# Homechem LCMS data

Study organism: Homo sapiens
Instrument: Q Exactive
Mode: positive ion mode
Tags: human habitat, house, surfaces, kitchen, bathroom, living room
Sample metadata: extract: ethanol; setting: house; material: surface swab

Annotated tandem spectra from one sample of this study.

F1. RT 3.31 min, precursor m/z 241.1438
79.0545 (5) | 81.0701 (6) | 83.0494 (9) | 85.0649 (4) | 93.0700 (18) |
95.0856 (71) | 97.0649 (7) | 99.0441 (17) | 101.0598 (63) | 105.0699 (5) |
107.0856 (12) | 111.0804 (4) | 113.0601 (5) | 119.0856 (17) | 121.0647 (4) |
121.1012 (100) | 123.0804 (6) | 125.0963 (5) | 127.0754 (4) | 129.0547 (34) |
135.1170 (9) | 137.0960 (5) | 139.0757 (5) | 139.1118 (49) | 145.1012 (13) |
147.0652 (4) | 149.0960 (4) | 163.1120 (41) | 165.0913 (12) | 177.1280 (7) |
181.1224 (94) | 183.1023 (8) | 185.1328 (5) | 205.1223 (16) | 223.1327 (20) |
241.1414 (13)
The ion is C13H21O4+. Confidence 0.99.

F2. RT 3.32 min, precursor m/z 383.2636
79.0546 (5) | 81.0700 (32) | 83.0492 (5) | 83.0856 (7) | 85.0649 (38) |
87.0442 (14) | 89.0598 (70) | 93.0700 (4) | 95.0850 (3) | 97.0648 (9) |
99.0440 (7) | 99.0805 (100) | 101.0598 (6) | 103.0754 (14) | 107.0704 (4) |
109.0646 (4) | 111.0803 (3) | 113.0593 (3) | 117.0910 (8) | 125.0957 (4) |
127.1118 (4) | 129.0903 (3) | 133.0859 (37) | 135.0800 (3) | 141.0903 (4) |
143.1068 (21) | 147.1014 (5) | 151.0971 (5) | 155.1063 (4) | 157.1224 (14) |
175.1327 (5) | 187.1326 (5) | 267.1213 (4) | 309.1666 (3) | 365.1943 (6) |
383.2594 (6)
Ion C18H39O8+, likely [M+H]+ of C18H38O8; structure open. Confidence 0.93.

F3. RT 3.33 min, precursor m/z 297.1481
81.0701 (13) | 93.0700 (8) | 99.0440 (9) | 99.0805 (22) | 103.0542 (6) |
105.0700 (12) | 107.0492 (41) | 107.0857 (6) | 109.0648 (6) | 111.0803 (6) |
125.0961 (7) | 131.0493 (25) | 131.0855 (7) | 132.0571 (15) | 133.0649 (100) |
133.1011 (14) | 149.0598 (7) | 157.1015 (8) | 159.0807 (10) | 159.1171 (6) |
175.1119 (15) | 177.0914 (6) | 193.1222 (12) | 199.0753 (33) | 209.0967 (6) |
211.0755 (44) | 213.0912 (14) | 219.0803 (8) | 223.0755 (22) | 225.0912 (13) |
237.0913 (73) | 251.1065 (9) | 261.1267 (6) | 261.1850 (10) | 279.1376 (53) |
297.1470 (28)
Ion formula probably C19H21O3+. Confidence 0.78.

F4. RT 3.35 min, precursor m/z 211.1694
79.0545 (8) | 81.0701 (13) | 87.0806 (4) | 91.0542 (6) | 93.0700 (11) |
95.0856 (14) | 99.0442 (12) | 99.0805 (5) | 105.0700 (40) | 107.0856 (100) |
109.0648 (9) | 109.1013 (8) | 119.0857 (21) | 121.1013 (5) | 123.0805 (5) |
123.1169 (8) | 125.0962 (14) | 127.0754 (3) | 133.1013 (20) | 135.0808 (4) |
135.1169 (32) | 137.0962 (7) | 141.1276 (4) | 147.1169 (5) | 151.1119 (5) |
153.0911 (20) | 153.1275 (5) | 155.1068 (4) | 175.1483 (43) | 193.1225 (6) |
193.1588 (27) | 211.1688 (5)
Ion C13H23O2+, likely [M+H]+ of C13H22O2; structure open. Confidence 0.90.
Possible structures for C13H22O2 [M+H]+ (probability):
CC(=O)CCC=C(C)CCC(=O)C(C)C (in silico): 0.09
C=C1CCC(O)C(C)(C)C1CCC(C)=O: 0.07
4-(4-hydroxy-2,6,6-trimethylcyclohexen-1-yl)butan-2-one, CC(=O)CCC1=C(C)CC(O)CC1(C)C: 0.04
none of these: 0.80

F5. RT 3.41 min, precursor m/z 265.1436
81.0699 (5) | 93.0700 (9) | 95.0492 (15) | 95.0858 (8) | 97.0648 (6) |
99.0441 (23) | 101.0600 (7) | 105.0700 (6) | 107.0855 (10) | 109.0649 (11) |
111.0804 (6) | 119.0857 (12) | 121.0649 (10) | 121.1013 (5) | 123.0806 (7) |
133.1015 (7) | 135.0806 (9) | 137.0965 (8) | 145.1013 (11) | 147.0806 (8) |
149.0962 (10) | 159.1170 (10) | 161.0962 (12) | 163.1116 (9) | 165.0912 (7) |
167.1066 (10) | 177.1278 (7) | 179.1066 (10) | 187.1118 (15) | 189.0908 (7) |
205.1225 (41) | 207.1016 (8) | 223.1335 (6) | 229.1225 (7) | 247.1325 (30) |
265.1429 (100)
The ion is C15H21O4+. Confidence 1.00.
